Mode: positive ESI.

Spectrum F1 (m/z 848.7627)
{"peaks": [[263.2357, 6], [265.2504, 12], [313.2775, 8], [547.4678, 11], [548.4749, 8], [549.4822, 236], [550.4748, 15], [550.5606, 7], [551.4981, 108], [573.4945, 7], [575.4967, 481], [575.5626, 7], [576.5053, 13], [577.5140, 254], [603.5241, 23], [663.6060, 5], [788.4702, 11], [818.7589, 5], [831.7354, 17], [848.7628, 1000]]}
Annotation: triacylglycerol; TG 50:2; C53H98O6; [M+NH4]+. Only the total of carbons and double bonds is known. Elutes at 684 s.

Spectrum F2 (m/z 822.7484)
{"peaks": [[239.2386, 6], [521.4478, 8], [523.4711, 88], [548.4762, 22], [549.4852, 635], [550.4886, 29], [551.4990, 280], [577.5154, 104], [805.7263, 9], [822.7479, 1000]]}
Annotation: [M+NH4]+ of TG 48:1, C51H96O6 (rule-based lipid annotation). Only the total of carbons and double bonds is known. Elutes at 762 s.
Peaks: 523.4711 C33H63O4+; 549.4852 C35H65O4+; 822.7479 C51H100NO6+ (precursor)

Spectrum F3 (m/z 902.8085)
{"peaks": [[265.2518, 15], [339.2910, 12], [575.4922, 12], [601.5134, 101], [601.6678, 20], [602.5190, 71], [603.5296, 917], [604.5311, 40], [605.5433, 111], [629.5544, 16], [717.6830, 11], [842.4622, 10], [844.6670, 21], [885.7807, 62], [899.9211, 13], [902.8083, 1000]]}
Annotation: [M+NH4]+ of TG 54:3, C57H104O6 (rule-based lipid annotation). Elutes at 987 s.
Peaks: 602.5190 C38H68NO4+; 605.5433 C38H71NO4+•; 902.8083 C57H108NO6+ (precursor)

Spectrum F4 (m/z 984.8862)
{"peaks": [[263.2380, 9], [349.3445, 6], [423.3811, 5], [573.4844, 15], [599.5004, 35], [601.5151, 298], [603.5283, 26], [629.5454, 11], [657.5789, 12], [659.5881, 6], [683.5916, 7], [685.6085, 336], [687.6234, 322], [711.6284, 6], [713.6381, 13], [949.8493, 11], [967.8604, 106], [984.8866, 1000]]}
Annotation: Formula only (level 4): ion C63H118NO6+; adduct uncertain. Elutes at 672 s.
Peaks: 573.4844 C37H65O4+; 599.5004 C39H67O4+; 984.8866 C63H118NO6+ (precursor)

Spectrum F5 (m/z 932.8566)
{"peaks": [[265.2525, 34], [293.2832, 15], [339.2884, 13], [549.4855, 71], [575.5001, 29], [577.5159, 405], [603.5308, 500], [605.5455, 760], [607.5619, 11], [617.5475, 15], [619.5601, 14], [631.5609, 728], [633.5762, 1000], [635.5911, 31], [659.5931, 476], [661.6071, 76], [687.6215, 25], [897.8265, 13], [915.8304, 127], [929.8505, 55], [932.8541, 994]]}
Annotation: Level 3: TG 56:2 | C59H110O6 | [M+NH4]+. Only the total of carbons and double bonds is known. Elutes at 665 s.
Peaks: 549.4855 C35H65O4+; 577.5159 C37H69O4+

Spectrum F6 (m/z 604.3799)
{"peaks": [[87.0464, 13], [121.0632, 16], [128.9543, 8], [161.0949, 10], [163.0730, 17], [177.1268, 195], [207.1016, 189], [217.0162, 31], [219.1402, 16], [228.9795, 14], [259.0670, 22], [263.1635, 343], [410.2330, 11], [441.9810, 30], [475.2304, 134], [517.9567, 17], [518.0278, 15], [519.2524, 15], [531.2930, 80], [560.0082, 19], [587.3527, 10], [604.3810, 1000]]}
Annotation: [M+NH4]+ of C34H50O8: Cc1cc(CCC(=O)OCCOCCOCCOC(=O)CCc2cc(C)c(O)c(C(C)(C)C)c2)cc(C(C)(C)C)c1O, or an isomer much like it. Likely class: Benzene and substituted derivatives. (p = 0.95). Elutes at 863 s.
Ranked candidates for C34H50O8 [M+NH4]+: Cc1cc(CCC(=O)OCCOCCOCCOC(=O)CCc2cc(C)c(O)c(C(C)(C)C)c2)cc(C(C)(C)C)c1O: 0.40; Cc1cc(O)c(C(C)(C)C)cc1CCC(=O)OCCOCCOCCOC(=O)CCc1cc(C(C)(C)C)c(O)cc1C: 0.05; none of these: 0.55
Peaks: 177.1268 C12H17O+; 207.1016 C12H15O3+; 263.1635 C16H23O3+; 475.2304 C26H35O8+ (loss of C8H19N); 531.2930 C30H43O8+ (loss of C4H11N); 604.3810 C34H54NO8+ (precursor)

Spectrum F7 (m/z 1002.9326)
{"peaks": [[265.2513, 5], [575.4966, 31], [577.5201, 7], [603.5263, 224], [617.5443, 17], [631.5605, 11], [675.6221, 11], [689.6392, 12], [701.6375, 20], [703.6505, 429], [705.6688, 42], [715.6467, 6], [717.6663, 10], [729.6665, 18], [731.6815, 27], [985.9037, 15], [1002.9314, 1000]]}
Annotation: No confident match or formula. Elutes at 711 s.

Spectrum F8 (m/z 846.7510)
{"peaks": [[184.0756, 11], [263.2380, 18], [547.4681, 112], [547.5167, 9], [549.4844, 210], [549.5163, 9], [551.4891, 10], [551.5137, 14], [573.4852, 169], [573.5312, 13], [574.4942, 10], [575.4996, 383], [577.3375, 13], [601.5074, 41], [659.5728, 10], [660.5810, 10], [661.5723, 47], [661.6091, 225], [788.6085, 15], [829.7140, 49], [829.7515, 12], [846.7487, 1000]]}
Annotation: Lipid: TG 50:3 (C53H96O6, [M+NH4]+). Elutes at 906 s.
Peaks: 263.2380 C18H31O+; 573.4852 C37H65O4+; 601.5074 C38H67NO4+•; 661.6091 C43H81O4+ (loss of C10H19NO2); 846.7487 C53H100NO6+ (precursor)

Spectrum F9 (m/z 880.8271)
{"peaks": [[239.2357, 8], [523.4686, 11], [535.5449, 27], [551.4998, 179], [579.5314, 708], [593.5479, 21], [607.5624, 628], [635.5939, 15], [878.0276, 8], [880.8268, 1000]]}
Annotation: Lipid: TG 52:0 (C55H106O6, [M+NH4]+). Elutes at 666 s.
Peaks: 579.5314 C37H71O4+; 607.5624 C39H75O4+; 880.8268 C55H110NO6+ (precursor)

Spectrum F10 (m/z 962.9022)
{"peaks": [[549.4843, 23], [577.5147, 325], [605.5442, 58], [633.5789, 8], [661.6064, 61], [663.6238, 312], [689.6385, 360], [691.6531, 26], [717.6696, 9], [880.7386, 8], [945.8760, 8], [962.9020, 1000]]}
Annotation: Level 3: TG 58:1 | C61H116O6 | [M+NH4]+. Sum composition; the individual chains are not resolved. Elutes at 700 s.
Peaks: 661.6064 C42H79NO4+•; 962.9020 C61H120NO6+ (precursor)

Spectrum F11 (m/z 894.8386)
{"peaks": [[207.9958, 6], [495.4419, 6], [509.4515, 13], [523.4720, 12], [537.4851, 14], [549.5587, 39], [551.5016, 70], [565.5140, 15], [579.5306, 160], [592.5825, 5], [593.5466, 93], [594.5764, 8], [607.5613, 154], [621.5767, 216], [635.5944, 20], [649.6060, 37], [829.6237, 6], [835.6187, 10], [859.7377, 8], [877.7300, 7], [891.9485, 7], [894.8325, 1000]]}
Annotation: Level 3: TG 53:0 | C56H108O6 | [M+NH4]+. Elutes at 674 s.
Peaks: 523.4720 C33H63O4+; 537.4851 C34H65O4+; 549.5587 C37H73O2+; 551.5016 C35H67O4+; 635.5944 C41H79O4+

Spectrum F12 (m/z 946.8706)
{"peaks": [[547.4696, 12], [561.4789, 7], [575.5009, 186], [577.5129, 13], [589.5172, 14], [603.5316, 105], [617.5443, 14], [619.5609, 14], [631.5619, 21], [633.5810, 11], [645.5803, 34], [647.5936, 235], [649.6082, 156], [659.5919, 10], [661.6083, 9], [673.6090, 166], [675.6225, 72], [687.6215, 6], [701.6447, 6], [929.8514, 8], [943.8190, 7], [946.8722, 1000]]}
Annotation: Level 3: TG 57:2 | C60H112O6 | [M+NH4]+. Elutes at 677 s.
Peaks: 547.4696 C35H63O4+; 575.5009 C37H67O4+; 589.5172 C38H69O4+; 603.5316 C39H71O4+; 633.5810 C41H77O4+; 645.5803 C42H77O4+; 647.5936 C42H79O4+; 673.6090 C44H81O4+; 946.8722 C60H116NO6+ (precursor)

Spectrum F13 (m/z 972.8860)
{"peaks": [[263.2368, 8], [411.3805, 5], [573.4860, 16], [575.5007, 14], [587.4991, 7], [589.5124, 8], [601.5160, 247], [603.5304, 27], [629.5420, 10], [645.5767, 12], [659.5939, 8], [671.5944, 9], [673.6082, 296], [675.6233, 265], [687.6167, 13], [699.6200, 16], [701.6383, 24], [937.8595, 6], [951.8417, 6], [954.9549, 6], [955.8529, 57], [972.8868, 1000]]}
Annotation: Lipid: TG 59:3 (C62H114O6, [M+NH4]+). Only the total of carbons and double bonds is known. Elutes at 678 s.
Peaks: 573.4860 C37H65O4+; 575.5007 C37H67O4+; 601.5160 C39H69O4+; 972.8868 C62H118NO6+ (precursor)

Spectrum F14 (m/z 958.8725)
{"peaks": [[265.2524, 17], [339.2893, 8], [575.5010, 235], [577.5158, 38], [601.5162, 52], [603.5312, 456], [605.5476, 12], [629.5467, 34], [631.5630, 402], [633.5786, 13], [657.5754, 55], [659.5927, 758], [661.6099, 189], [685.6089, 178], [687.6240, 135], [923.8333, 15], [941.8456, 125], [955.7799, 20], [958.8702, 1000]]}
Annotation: [M+NH4]+ of TG 58:3, C61H112O6 (rule-based lipid annotation). Only the total of carbons and double bonds is known. Elutes at 667 s.
Peaks: 575.5010 C37H67O4+; 577.5158 C37H69O4+; 601.5162 C39H69O4+; 603.5312 C39H71O4+; 629.5467 C41H73O4+; 631.5630 C41H75O4+; 661.6099 C43H81O4+; 685.6089 C45H81O4+; 958.8702 C61H116NO6+ (precursor)

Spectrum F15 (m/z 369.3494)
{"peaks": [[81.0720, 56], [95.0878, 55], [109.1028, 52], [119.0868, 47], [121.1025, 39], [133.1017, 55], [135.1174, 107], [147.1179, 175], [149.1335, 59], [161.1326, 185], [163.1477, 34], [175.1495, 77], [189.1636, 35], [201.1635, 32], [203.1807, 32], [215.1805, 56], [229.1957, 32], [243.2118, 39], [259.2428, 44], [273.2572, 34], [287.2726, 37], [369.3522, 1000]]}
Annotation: Ion formula C27H45+; adduct and structure open. Likely class: Steroids and steroid derivatives. (p = 1.00). Elutes at 674 s.
Peaks: 119.0868 C9H11+; 121.1025 C9H13+; 133.1017 C10H13+; 135.1174 C10H15+; 147.1179 C11H15+; 149.1335 C11H17+; 161.1326 C12H17+; 163.1477 C12H19+; 175.1495 C13H19+ (loss of C14H26); 189.1636 C14H21+ (loss of C13H24); 201.1635 C15H21+ (loss of C12H24); 203.1807 C15H23+ (loss of C12H22); 215.1805 C16H23+ (loss of C11H22); 229.1957 C17H25+ (loss of C10H20); 243.2118 C18H27+ (loss of C9H18); 259.2428 C19H31+ (loss of C8H14); 273.2572 C20H33+ (loss of C7H12); 287.2726 C21H35+ (loss of C6H10); 369.3522 C27H45+ (precursor)

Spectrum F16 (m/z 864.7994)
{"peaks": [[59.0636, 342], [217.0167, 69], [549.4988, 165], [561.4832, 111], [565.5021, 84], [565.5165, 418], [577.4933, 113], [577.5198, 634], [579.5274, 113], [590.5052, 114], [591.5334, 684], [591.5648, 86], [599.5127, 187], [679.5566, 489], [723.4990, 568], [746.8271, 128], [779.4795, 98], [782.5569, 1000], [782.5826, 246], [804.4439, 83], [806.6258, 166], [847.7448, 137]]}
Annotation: Level 3: TG 51:1 | C54H102O6 | [M+NH4]+. Only the total of carbons and double bonds is known. Elutes at 824 s.
Peaks: 565.5165 C36H69O4+; 577.5198 C37H69O4+; 591.5334 C38H71O4+

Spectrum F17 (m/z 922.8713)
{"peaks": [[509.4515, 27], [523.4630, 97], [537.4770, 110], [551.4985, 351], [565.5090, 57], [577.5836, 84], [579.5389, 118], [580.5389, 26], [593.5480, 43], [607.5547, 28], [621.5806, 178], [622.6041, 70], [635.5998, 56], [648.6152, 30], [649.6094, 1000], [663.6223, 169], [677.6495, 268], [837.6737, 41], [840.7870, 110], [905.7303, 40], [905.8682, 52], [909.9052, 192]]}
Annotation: Level 3: TG 55:0 | C58H112O6 | [M+NH4]+. Sum composition; the individual chains are not resolved. Elutes at 691 s.
Peaks: 579.5389 C37H71O4+; 593.5480 C38H73O4+; 621.5806 C40H77O4+; 635.5998 C41H79O4+; 649.6094 C42H81O4+; 677.6495 C44H85O4+

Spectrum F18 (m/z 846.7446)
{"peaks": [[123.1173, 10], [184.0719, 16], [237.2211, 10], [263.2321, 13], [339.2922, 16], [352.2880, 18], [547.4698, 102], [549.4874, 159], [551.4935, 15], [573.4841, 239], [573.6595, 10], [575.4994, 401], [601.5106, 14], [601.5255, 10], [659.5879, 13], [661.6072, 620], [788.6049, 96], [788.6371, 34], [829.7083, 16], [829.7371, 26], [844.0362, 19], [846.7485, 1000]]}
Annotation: triacylglycerol; TG 50:3; C53H96O6; [M+NH4]+. Only the total of carbons and double bonds is known. Elutes at 882 s.
Peaks: 547.4698 C35H63O4+; 549.4874 C35H65O4+; 846.7485 C53H100NO6+ (precursor)

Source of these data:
Species named by the depositors: Mus musculus
Method: positive ion mode
Material: Sciatic Nerve
Genotype: db/m control
Health: control
Project: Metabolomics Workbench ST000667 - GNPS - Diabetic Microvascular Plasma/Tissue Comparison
